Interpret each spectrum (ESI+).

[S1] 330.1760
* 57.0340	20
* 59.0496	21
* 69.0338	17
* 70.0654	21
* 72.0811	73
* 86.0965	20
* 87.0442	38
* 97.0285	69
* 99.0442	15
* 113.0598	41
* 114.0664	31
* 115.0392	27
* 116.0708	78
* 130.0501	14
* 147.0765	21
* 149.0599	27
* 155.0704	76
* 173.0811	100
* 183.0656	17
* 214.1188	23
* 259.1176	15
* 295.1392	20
Composition C12H28NO9+; not identified further. (p = 0.94). It comes off at 26 s.
Annotated peaks: 295.1392 C12H23O8+ (loss of H2O + NH3) | 259.1176 C12H19O6+ (loss of H9NO3) | 183.0656 C9H11O4+ | 173.0811 C8H13O4+ | 155.0704 C8H11O3+ | 149.0599 C9H9O2+ | 115.0392 C5H7O3+ | 113.0598 C6H9O2+ | 99.0442 C5H7O2+ | 97.0285 C5H5O2+ | 87.0442 C4H7O2+ | 69.0338 C4H5O+ | 59.0496 C3H7O+ | 57.0340 C3H5O+

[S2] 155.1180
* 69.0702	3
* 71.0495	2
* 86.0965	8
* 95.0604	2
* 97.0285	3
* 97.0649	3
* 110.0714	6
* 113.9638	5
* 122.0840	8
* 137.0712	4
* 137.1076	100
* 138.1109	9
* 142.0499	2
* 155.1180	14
Composition C8H15N2O+; not identified further. (p = 1.00). It comes off at 28 s.
Annotated peaks: 155.1180 C8H15N2O+ (precursor) | 137.1076 C8H13N2+ (loss of H2O) | 86.0965 C5H12N+ (loss of C3H3NO)

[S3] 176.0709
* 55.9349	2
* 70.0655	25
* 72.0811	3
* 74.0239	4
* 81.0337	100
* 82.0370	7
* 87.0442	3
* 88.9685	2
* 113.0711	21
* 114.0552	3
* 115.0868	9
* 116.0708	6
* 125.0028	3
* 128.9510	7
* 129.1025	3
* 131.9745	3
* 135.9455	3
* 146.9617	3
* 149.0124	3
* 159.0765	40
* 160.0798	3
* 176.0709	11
Composition C10H10NO2+; not identified further. (p = 0.95). It comes off at 39 s.
Annotated peaks: 176.0709 C10H10NO2+ (precursor) | 81.0337 C5H5O+ (loss of C5H5NO)

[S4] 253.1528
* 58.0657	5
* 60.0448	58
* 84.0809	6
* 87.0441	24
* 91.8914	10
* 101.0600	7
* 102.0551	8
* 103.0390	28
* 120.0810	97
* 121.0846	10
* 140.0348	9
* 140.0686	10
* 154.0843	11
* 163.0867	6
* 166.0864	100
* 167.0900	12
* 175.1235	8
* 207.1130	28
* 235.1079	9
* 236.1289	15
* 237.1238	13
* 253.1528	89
Likely formula C11H22N2O3 ([M+Na]+, ion C11H22N2NaO3+). Class: Carboxylic acids and derivatives. (p = 0.95). It comes off at 56 s.
Annotated peaks: 253.1528 C11H22N2NaO3+ (precursor) | 175.1235 C11H15N2+ (loss of H7NaO3) | 166.0864 C9H12NO2+ (loss of C2H10NNaO) | 154.0843 C6H13NNaO2+ (loss of C5H9NO) | 140.0686 C5H11NNaO2+ | 120.0810 C8H10N+ | 103.0390 C4H7O3+ | 102.0551 C4H8NO2+ | 101.0600 C5H9O2+ | 87.0441 C4H7O2+ | 84.0809 C5H10N+ | 60.0448 C2H6NO+ | 58.0657 C3H8N+
Structure candidates for C11H22N2O3 [M+Na]+, most likely first: ValylIsoleucine, CCC(C)C(NC(=O)C(N)C(C)C)C(=O)O, p=0.05 | Valylleucine, CC(C)CC(NC(=O)C(N)C(C)C)C(=O)O, p=0.04 | H-Ile-Val-OH, CCC(C)C(N)C(=O)NC(C(=O)O)C(C)C, p=0.03 | Leucylvaline, CC(C)CC(N)C(=O)NC(C(=O)O)C(C)C, p=0.03 | none of these, p=0.85

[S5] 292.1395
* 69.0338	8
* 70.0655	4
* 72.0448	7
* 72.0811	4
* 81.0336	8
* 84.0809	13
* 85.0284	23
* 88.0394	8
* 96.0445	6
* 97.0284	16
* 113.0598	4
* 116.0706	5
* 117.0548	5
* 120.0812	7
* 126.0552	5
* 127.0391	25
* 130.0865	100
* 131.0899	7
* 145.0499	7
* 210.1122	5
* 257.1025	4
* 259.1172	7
Composition C12H22NO7+; not identified further. (p = 0.99). It comes off at 57 s.
Annotated peaks: 257.1025 C12H17O6+ (loss of H2O + NH3) | 210.1122 C11H16NO3+ (loss of CH6O4) | 145.0499 C6H9O4+ | 130.0865 C6H12NO2+ | 127.0391 C6H7O3+ | 126.0552 C6H8NO2+ | 120.0812 C8H10N+ | 117.0548 C5H9O3+ | 116.0706 C5H10NO2+ | 113.0598 C6H9O2+ | 97.0284 C5H5O2+ | 96.0445 C5H6NO+ | 88.0394 C3H6NO2+ | 85.0284 C4H5O2+ | 84.0809 C5H10N+ | 81.0336 C5H5O+ | 72.0448 C3H6NO+ | 70.0655 C4H8N+ | 69.0338 C4H5O+

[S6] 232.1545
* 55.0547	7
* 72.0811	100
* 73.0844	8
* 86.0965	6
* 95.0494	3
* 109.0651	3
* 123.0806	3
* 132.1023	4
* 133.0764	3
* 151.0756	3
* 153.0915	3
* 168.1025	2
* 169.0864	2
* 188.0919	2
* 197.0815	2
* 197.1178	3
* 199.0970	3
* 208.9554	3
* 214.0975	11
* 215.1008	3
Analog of ValylIsoleucine (CCC(C)C(NC(=O)C(N)C(C)C)C(=O)O); mass difference +0.9840, +O -HN. That gives C11H21NO4 ([M+H]+). The scaffold is a hypothesis. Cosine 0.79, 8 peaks. It comes off at 72 s.
Annotated peaks: 132.1023 C6H14NO2+ | 86.0965 C5H12N+ | 72.0811 C4H10N+ | 55.0547 C4H7+

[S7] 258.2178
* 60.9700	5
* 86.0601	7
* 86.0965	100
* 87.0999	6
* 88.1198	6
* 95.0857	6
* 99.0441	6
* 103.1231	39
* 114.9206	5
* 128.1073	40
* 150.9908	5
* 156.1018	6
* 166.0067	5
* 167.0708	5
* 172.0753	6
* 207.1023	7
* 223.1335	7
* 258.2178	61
Likely formula C13H27N3O2 ([M+H]+, ion C13H28N3O2+). Class: Carboxylic acids and derivatives. (p = 0.95). It comes off at 79 s.
Annotated peaks: 258.2178 C13H28N3O2+ (precursor) | 156.1018 C8H14NO2+ | 128.1073 C7H14NO+ | 103.1231 C5H15N2+ | 99.0441 C5H7O2+ | 95.0857 C7H11+ | 86.0965 C5H12N+ | 86.0601 C4H8NO+
Structure candidates for C13H27N3O2 [M+H]+, most likely first: CC(=O)NC(CC(C)C)C(=O)NCCCCCN (in silico), p=0.10 | CCC(C)C(NC(C)=O)C(=O)NCCCCCN (in silico), p=0.08 | none of these, p=0.82

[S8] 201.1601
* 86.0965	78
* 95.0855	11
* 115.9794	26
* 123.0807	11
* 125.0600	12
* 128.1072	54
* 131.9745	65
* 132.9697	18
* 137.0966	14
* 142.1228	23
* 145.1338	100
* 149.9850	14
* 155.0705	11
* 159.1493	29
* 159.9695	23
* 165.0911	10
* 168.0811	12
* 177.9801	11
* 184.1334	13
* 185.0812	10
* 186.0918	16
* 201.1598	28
Likely formula C10H20N2O2 ([M+H]+, ion C10H21N2O2+). Class: Carboxylic acids and derivatives. (p = 0.95). It comes off at 86 s.
Annotated peaks: 201.1598 C10H21N2O2+ (precursor) | 184.1334 C10H18NO2+ (loss of NH3) | 159.1493 C8H19N2O+ (loss of C2H2O) | 145.1338 C7H17N2O+ (loss of C3H4O) | 142.1228 C8H16NO+ (loss of C2H5NO) | 137.0966 C9H13O+ (loss of CH8N2O) | 128.1072 C7H14NO+ (loss of C3H7NO) | 123.0807 C8H11O+ (loss of C2H10N2O) | 95.0855 C7H11+ | 86.0965 C5H12N+
Structure candidates for C10H20N2O2 [M+H]+, most likely first: CCC(=O)NCCCCCNC(C)=O (in silico), p=0.13 | none of these, p=0.87

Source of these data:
Species: Homo sapiens
MS platform: Q Exactive
Study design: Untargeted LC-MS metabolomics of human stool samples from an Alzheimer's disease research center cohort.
Sample: material: stool
Dataset: U19 Stanford ADRC Samples
Keywords: metabolomics, stool samples
MassIVE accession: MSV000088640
